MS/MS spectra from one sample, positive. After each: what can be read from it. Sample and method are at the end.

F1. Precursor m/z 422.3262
58.0014, 4 | 60.0812, 5 "C3H10N+" | 71.0857, 6 "C5H11+" | 84.8974, 4 | 85.0285, 100 "C4H5O2+" | 86.0967, 5 "C5H12N+" | 95.0853, 5 "C7H11+" | 147.0632, 5 | 184.0731, 21 "C9H12O4+•" | 304.8025, 5 | 391.0326, 5 | 422.3279, 28 "C25H44NO4+ (precursor)"
Annotation?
Composition C25H44NO4+; not identified further. Estimated probability 1.00. Retention time: 378 s.

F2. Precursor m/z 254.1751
55.0184, 15 "C3H3O+" | 55.0547, 4 "C4H7+" | 57.0340, 5 "C3H5O+" | 67.0545, 4 "C5H7+" | 69.0702, 4 "C5H9+" | 71.0634, 3 | 81.0700, 14 "C6H9+" | 83.0856, 8 "C6H11+" | 95.0854, 20 "C7H11+" | 96.0806, 5 "C6H10N+" | 98.0965, 4 "C6H12N+" | 111.0803, 30 "C7H11O+" | 124.0758, 25 "C7H10NO+" | 125.0959, 3 | 152.1074, 4 "C9H14NO+" | 207.8753, 6 | 208.1697, 92 "C13H22NO+ loss of CH2O2" | 208.8833, 6 | 230.8917, 24 | 231.8991, 17 | 248.9022, 15 | 254.1750, 100 "C14H24NO3+ (precursor)"
What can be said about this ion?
Composition C14H24NO3+; not identified further. Estimated probability 0.99. Retention time: 310 s.

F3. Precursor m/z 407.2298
59.9513, 5 | 70.0655, 100 "C4H8N+" | 86.0965, 10 "C5H12N+" | 98.0602, 28 "C5H8NO+" | 98.1009, 6 | 116.0706, 10 "C5H10NO2+" | 126.0547, 55 "C6H8NO2+" | 167.1183, 12 "C9H15N2O+" | 195.1127, 15 "C10H15N2O2+" | 213.1237, 76 "C10H17N2O3+" | 214.1260, 8 | 216.7684, 6 | 310.1753, 25 "C15H24N3O4+ loss of C5H7NO" | 373.2947, 7 | 407.2311, 32 "C20H31N4O5+ (precursor)"
Which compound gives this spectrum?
Likely formula C20H30N4O5 ([M+H]+, ion C20H31N4O5+). Estimated probability 0.96. Retention time: 28 s.
Ranked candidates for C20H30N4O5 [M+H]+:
- O=C(O)C1CCCN1C(=O)C1CCCN1C(=O)C1CCCN1C(=O)C1CCCN1 (in silico) (0.22)
- O=C(OC(=O)C1CCCN1C(=O)C1CCCN1)C1CCCN1C(=O)C1CCCN1 (0.04)
- something else (0.74)

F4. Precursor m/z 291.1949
67.0547, 8 "C5H7+" | 69.0704, 7 "C5H9+" | 79.0545, 9 "C6H7+" | 81.0703, 15 "C6H9+" | 93.0702, 20 "C7H9+" | 95.0495, 19 "C6H7O+" | 95.0857, 8 "C7H11+" | 105.0701, 9 "C8H9+" | 107.0498, 8 "C7H7O+" | 107.0856, 8 "C8H11+" | 109.0652, 8 "C7H9O+" | 117.0703, 7 "C9H9+" | 119.0859, 8 "C9H11+" | 121.1017, 7 "C9H13+" | 131.0861, 9 "C10H11+" | 135.0808, 28 "C9H11O+" | 145.1015, 9 "C11H13+" | 149.0972, 14 | 157.1019, 6 "C12H13+" | 159.1172, 6 "C12H15+" | 273.1852, 36 "C18H25O2+ loss of H2O" | 291.1952, 100 "C18H27O3+ (precursor)"
What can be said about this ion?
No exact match. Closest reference: FA 18:4;O ([M+H]+ 293.2111), shifted by -2.0157 (-H2). So [M+H]+ of C18H26O3. Treat the relationship as a lead only. Retention time: 272 s.

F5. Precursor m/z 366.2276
95.0857, 3 | 107.0855, 3 | 246.1869, 2 | 273.1856, 3 | 274.1805, 15 "C17H24NO2+ loss of C3H8O3" | 302.1746, 62 "C18H24NO3+ loss of C2H8O2" | 303.1790, 6 | 306.2044, 10 | 334.2010, 100 "C19H28NO4+ loss of CH4O" | 335.2047, 8 | 366.2324, 3
Best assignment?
Likely formula C20H31NO5 ([M+H]+, ion C20H32NO5+). Estimated probability 0.95. Retention time: 229 s.

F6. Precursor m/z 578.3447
55.0547, 8 "C4H7+" | 67.0546, 21 "C5H7+" | 69.0703, 11 "C5H9+" | 71.0494, 77 "C4H7O+" | 81.0698, 6 "C6H9+" | 83.0856, 10 "C6H11+" | 87.0441, 26 "C4H7O2+" | 95.0854, 22 "C7H11+" | 97.1016, 6 "C7H13+" | 99.0441, 57 "C5H7O2+" | 109.1013, 8 "C8H13+" | 111.1165, 6 "C8H15+" | 115.0390, 42 "C5H7O3+" | 135.1160, 6 "C10H15+" | 142.0861, 7 "C7H12NO2+" | 171.0657, 7 "C8H11O4+" | 184.0734, 26 "C5H15NO4P+" | 189.0756, 54 "C8H13O5+" | 292.3006, 30 "C20H38N+" | 390.2768, 69 "C20H41NO4P+" | 437.3248, 100 "C26H45O5+" | 438.3315, 11
What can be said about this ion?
Composition C28H53NO9P+; not identified further. Class: Glycerophospholipids. Estimated probability 0.95. Retention time: 401 s.

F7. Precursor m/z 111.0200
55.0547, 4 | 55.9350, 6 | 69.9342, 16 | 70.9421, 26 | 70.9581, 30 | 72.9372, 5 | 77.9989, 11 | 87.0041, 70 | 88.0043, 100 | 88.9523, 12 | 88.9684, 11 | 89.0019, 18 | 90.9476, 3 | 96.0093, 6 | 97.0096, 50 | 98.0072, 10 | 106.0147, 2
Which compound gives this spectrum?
Not annotated. Retention time: 295 s.

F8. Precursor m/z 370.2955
55.0547, 27 "C4H7+" | 67.0547, 48 "C5H7+" | 69.0702, 31 "C5H9+" | 71.0859, 98 "C5H11+" | 81.0701, 100 "C6H9+" | 83.0858, 40 "C6H11+" | 93.0700, 44 "C7H9+" | 95.0856, 96 "C7H11+" | 99.0807, 27 "C6H11O+" | 107.0854, 24 "C8H11+" | 109.1012, 33 "C8H13+" | 111.0800, 26 "C7H11O+" | 121.1012, 39 "C9H13+" | 131.0856, 26 "C10H11+" | 135.1166, 21 "C10H15+" | 147.1172, 43 "C11H15+" | 181.1248, 24 | 184.0738, 31 "C9H12O4+•" | 185.0928, 23 | 279.2321, 77 "C18H31O2+ loss of C3H9NO2" | 309.2628, 83 | 353.2674, 25 "C21H37O4+ loss of NH3"
What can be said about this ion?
Best formula C21H36O4 as [M+NH4]+; not identified further. Retention time: 381 s.

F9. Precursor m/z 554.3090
57.0340, 7 "C3H5O+" | 57.0704, 18 "C4H9+" | 67.0547, 6 "C5H7+" | 69.0703, 6 "C5H9+" | 71.0858, 22 "C5H11+" | 73.0286, 3 | 81.0701, 8 "C6H9+" | 83.0856, 9 "C6H11+" | 85.1012, 14 "C6H13+" | 95.0855, 16 "C7H11+" | 97.1011, 2 | 101.0233, 25 "C4H5O3+" | 109.1011, 11 "C8H13+" | 142.0264, 48 "C2H9NO4P+" | 175.0603, 25 "C7H11O5+" | 184.0735, 8 "C5H15NO4P+" | 239.2369, 6 "C16H31O+" | 257.2483, 6 "C16H33O2+" | 282.2783, 3 | 313.2732, 47 "C19H37O3+" | 413.2896, 100 "C23H41O6+" | 414.2923, 9
What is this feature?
Composition C25H49NO10P+; not identified further. Estimated probability 1.00. Retention time: 382 s.

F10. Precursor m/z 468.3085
57.0702, 6 "C4H9+" | 62.0606, 26 "C2H8NO+" | 71.0858, 5 "C5H11+" | 95.0856, 4 "C7H11+" | 104.1069, 3 | 184.0730, 13 "C5H15NO4P+" | 296.2946, 5 "C19H38NO+" | 327.2890, 100 "C20H39O3+" | 328.2924, 7
What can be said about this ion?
Composition C22H47NO7P+; not identified further. Estimated probability 1.00. Retention time: 390 s.

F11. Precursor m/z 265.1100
70.9225, 5 | 120.0808, 39 "C8H10N+" | 122.0712, 100 "C6H8N3+" | 144.0478, 15 "C6H10NOS+" | 149.0335, 6 | 176.0162, 44 "C9H6NOS+ loss of C3H11N3" | 202.9403, 8 | 238.0171, 28 | 251.8807, 7 | 258.8472, 6
Best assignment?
Composition C12H17N4OS+; not identified further. Class: Diazines. Estimated probability 0.96. Retention time: 28 s.

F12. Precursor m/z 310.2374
67.0543, 4 "C5H7+" | 81.0700, 7 "C6H9+" | 109.0648, 7 "C7H9O+" | 109.9434, 4 | 118.1431, 4 | 121.0663, 4 | 122.0599, 18 "C7H8NO+" | 124.0754, 44 "C7H10NO+" | 126.0917, 5 "C7H12NO+" | 230.2851, 4 | 234.1853, 100 "C15H24NO+ loss of C3H8O2" | 235.1878, 8 | 278.2104, 8 "C17H28NO2+ loss of CH4O" | 310.2370, 35 "C18H32NO3+ (precursor)"
Identity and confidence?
Ion formula probably C18H32NO3+. Estimated probability 0.73. Retention time: 245 s.

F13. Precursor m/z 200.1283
72.0812, 4 | 74.0967, 15 "C4H12N+" | 88.9682, 3 | 95.0856, 4 | 96.0807, 13 "C6H10N+" | 98.0960, 3 | 100.0756, 5 "C5H10NO+" | 112.1121, 25 "C7H14N+ loss of C3H4O3" | 117.9592, 16 | 128.9507, 12 | 135.9448, 4 | 135.9702, 5 | 136.1119, 3 | 140.1069, 2 | 146.9614, 9 | 153.9565, 2 | 154.1226, 100 "C9H16NO+ loss of CH2O2" | 155.0849, 2 | 155.1265, 3 | 158.1173, 16 "C8H16NO2+ loss of C2H2O" | 177.9565, 4 | 200.1282, 45 "C10H18NO3+ (precursor)"
Annotation?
Likely formula C10H17NO3 ([M+H]+, ion C10H18NO3+). Class: Carboxylic acids and derivatives. Estimated probability 0.94. Retention time: 201 s.
Ranked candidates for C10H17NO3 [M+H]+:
- CC(=O)CC(C)=NC(C(=O)O)C(C)C (in silico) (0.15)
- something else (0.85)

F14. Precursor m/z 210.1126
69.0337, 64 "C4H5O+" | 96.0811, 9 "C6H10N+" | 106.1276, 5 | 108.0252, 6 | 142.0867, 23 "C7H12NO2+ loss of C4H4O" | 164.1078, 13 "C10H14NO+ loss of CH2O2" | 186.9657, 8 | 187.9176, 6 | 192.1028, 24 "C11H14NO2+ loss of H2O" | 205.9273, 8 | 210.1126, 100 "C11H16NO3+ (precursor)"
Identity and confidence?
Composition C11H16NO3+; not identified further. Estimated probability 0.99. Retention time: 164 s.

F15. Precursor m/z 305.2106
67.0546, 29 "C5H7+" | 71.0858, 42 "C5H11+" | 79.0544, 34 "C6H7+" | 81.0700, 50 "C6H9+" | 91.0543, 30 "C7H7+" | 93.0698, 64 "C7H9+" | 95.0492, 23 "C6H7O+" | 95.0855, 38 "C7H11+" | 97.0645, 26 "C6H9O+" | 99.0805, 39 "C6H11O+" | 107.0492, 100 "C7H7O+" | 121.0647, 37 "C8H9O+" | 131.0856, 25 "C10H11+" | 135.0804, 59 "C9H11O+" | 149.0961, 57 "C10H13O+" | 151.1119, 37 | 157.1014, 24 "C12H13+" | 163.1114, 24 "C11H15O+" | 175.1116, 37 "C12H15O+" | 177.1274, 67 "C12H17O+" | 273.1849, 44 | 305.2112, 100 "C19H29O3+ (precursor)"
Best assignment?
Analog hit: FA 18:3;O2 | [M+H-H2O]+ | delta +12.0000 | +C. Ion formula C19H29O3+. The link is tentative. Retention time: 361 s.

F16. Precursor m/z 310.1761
70.0655, 84 "C4H8N+" | 84.0811, 4 | 98.0602, 19 "C5H8NO+" | 116.0707, 23 "C5H10NO2+" | 126.0550, 22 "C6H8NO2+" | 136.0759, 9 "C8H10NO+" | 167.1172, 6 "C9H15N2O+" | 195.1129, 14 "C10H15N2O2+" | 213.1235, 100 "C10H17N2O3+ loss of C5H7NO" | 214.1272, 4 | 310.1759, 37 "C15H24N3O4+ (precursor)"
What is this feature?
Composition C15H24N3O4+; not identified further. Estimated probability 1.00. Retention time: 24 s.

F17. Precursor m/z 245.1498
60.0813, 11 "C3H10N+" | 70.0654, 41 "C4H8N+" | 84.0808, 9 "C5H10N+" | 86.0601, 8 "C4H8NO+" | 86.0968, 51 "C5H12N+" | 129.1016, 8 "C6H13N2O+" | 132.0655, 100 "C5H10NO3+" | 154.9415, 10 | 170.9141, 10 | 172.9519, 10 | 188.9238, 11 | 245.1512, 28 "C11H21N2O4+ (precursor)"
What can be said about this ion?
Likely formula C11H20N2O4 ([M+H]+, ion C11H21N2O4+). Estimated probability 0.98. Retention time: 27 s.
Ranked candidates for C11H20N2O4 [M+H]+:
- CC(C)CC(N)C(=O)N1CC(O)CC1C(=O)O (0.27)
- isoleucyl-hydroxyproline, CCC(C)C(N)C(=O)N1CC(O)CC1C(=O)O (0.22)
- something else (0.51)

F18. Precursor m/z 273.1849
79.0548, 7 "C6H7+" | 81.0702, 7 "C6H9+" | 91.0545, 7 "C7H7+" | 93.0703, 10 "C7H9+" | 105.0700, 8 "C8H9+" | 107.0860, 9 "C8H11+" | 117.0704, 9 "C9H9+" | 119.0859, 7 "C9H11+" | 131.0860, 26 "C10H11+" | 143.0862, 6 "C11H11+" | 145.1022, 8 | 147.0813, 7 "C10H11O+" | 154.0393, 6 | 157.1019, 22 "C12H13+" | 159.1180, 7 | 161.0970, 7 "C11H13O+" | 171.1176, 9 "C13H15+" | 181.1003, 6 | 199.1488, 23 "C15H19+ loss of C3H6O2" | 241.1579, 10 "C17H21O+ loss of CH4O" | 255.1773, 7 | 273.1850, 100 "C18H25O2+ (precursor)"
Which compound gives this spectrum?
Composition C18H25O2+; not identified further. Estimated probability 1.00. Retention time: 336 s.

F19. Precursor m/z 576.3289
57.0704, 18 "C4H9+" | 71.0858, 15 "C5H11+" | 75.9064, 3 | 81.0337, 100 "C5H5O+" | 81.0702, 9 "C6H9+" | 83.0857, 4 "C6H11+" | 85.1012, 7 "C6H13+" | 95.0858, 9 "C7H11+" | 109.1005, 5 "C8H13+" | 123.0443, 6 "C7H7O2+" | 141.0539, 4 "C7H9O3+" | 435.3110, 83 "C26H43O5+" | 436.3130, 9 | 471.0044, 4 | 532.9852, 4
What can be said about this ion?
Composition C28H51NO9P+; not identified further. Class: Glycerophospholipids. Estimated probability 0.90. Retention time: 388 s.

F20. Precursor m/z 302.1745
55.0184, 13 "C3H3O+" | 55.0549, 4 "C4H7+" | 69.0703, 3 "C5H9+" | 75.0208, 3 | 81.0702, 6 "C6H9+" | 83.0858, 6 "C6H11+" | 91.0542, 6 "C7H7+" | 105.0699, 5 "C8H9+" | 111.0805, 40 "C7H11O+" | 117.0696, 14 "C9H9+" | 133.1018, 4 "C10H13+" | 138.1134, 3 | 144.0809, 13 "C10H10N+" | 145.0647, 4 "C10H9O+" | 147.0804, 4 "C10H11O+" | 172.0763, 5 "C11H10NO+" | 255.8808, 5 | 256.1692, 48 "C17H22NO+ loss of CH2O2" | 270.8177, 4 | 302.1752, 100 "C18H24NO3+ (precursor)"
Which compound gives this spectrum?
Likely formula C18H23NO3 ([M+H]+, ion C18H24NO3+). Estimated probability 0.75. Retention time: 332 s.

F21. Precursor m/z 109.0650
53.0027, 1 | 53.0392, 6 "C4H5+ loss of C3H4O" | 65.0390, 2 "C5H5+ loss of C2H4O" | 67.0548, 13 "C5H7+ loss of C2H2O" | 72.9375, 16 | 77.9988, 3 | 79.0545, 36 "C6H7+ loss of CH2O" | 80.0575, 2 | 81.0336, 16 "C5H5O+ loss of C2H4" | 81.0700, 43 "C6H9+ loss of CO" | 82.0735, 2 | 86.0063, 2 | 87.0041, 39 | 90.9475, 4 | 91.0542, 3 "C7H7+ loss of H2O" | 96.0091, 3 | 109.0648, 100 "C7H9O+ (precursor)"
What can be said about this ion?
Likely formula C7H8O ([M+H]+, ion C7H9O+). Estimated probability 0.95. Retention time: 135 s.
Ranked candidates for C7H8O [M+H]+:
- 2-Allylfuran, C=CCc1ccco1 (0.06)
- 3-prop-2-enylfuran, C=CCc1ccoc1 (0.04)
- something else (0.90)

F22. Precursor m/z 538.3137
57.0338, 4 "C3H5O+" | 57.0703, 21 "C4H9+" | 71.0855, 13 "C5H11+" | 83.0856, 8 "C6H11+" | 85.0285, 66 "C4H5O2+" | 85.1012, 5 "C6H13+" | 95.0855, 8 "C7H11+" | 97.1012, 4 "C7H13+" | 109.1006, 4 "C8H13+" | 137.8858, 4 | 159.0648, 6 "C7H11O4+" | 171.9503, 4 | 184.0732, 9 "C5H15NO4P+" | 266.2853, 6 "C18H36N+" | 334.7314, 4 | 364.2620, 9 "C18H39NO4P+" | 397.2946, 100 "C23H41O5+" | 398.3003, 18 | 428.1678, 6
What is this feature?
Composition C25H49NO9P+; not identified further. Estimated probability 0.95. Retention time: 388 s.

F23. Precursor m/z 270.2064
124.0756, 34 "C7H10NO+" | 126.0911, 4 "C7H12NO+" | 138.0919, 2 | 194.1540, 100 "C12H20NO+ loss of C3H8O2" | 195.1570, 3 | 196.1701, 14 "C12H22NO+ loss of C3H6O2" | 210.1864, 2 | 238.1802, 9 "C14H24NO2+ loss of CH4O" | 270.2064, 34 "C15H28NO3+ (precursor)"
Which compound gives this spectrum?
Ion formula probably C15H28NO3+. Estimated probability 0.56. Retention time: 181 s.

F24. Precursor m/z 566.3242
64.0035, 2 | 86.0966, 21 "C5H12N+" | 104.1069, 74 "C5H14NO+" | 124.9995, 5 | 176.0977, 3 | 184.0733, 100 | 194.8012, 3 | 258.8936, 4 | 320.2112, 4 | 365.0937, 3
What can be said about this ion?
Composition C28H50NNaO7P+; not identified further. Estimated probability 0.98. Retention time: 302 s.

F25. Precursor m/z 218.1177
71.0494, 5 "C4H7O+" | 89.9661, 3 | 105.0698, 2 | 111.0293, 3 | 122.0901, 3 | 130.0653, 12 "C9H8N+ loss of C4H8O2" | 142.0931, 3 | 153.9376, 4 | 166.9463, 5 | 172.9527, 6 | 184.9570, 10 | 194.9410, 20 | 200.1070, 100 "C13H14NO+ loss of H2O" | 212.9510, 5 | 218.1181, 17 "C13H16NO2+ (precursor)"
Annotation?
Likely formula C13H15NO2 ([M+H]+, ion C13H16NO2+). Estimated probability 0.95. Retention time: 229 s.
Ranked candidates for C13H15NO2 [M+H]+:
- 4-(1H-indol-3-yl)-3-methylbutanoic acid, CC(CC(=O)O)Cc1c[nH]c2ccccc12 (0.46)
- 3-hydroxy-5-(1H-indol-3-yl)pentan-2-one, CC(=O)C(O)CCc1c[nH]c2ccccc12 (0.12)
- CCC(=O)C(O)Cc1c[nH]c2ccccc12 (in silico) (0.04)
- 1-hydroxy-1-(1H-indol-3-yl)-3-methylbutan-2-one, CC(C)C(=O)C(O)c1c[nH]c2ccccc12 (0.03)
- something else (0.35)

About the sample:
Species: Mus musculus
Acquired on: Q Exactive
Extract: methanol-water (1:1)
Sex: female
Material: kidney
Method: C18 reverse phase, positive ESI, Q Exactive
Data set: ABX 3D Mouse Plates 17-21
